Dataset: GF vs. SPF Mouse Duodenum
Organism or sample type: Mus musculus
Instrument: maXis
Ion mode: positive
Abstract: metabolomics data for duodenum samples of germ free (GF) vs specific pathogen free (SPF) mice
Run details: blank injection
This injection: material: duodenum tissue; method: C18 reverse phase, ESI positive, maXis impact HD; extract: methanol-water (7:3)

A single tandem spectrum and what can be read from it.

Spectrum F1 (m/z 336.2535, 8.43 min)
strong (>30%): 224.1281 [C12H18NO3+ loss of C8H16]
medium (5-30%): 110.1106 119.0889 150.0903 152.1113 189.0931 195.0902 199.9457 225.1321 336.2529 [C20H34NO3+ precursor]
ID: The ion is C20H34NO3+.
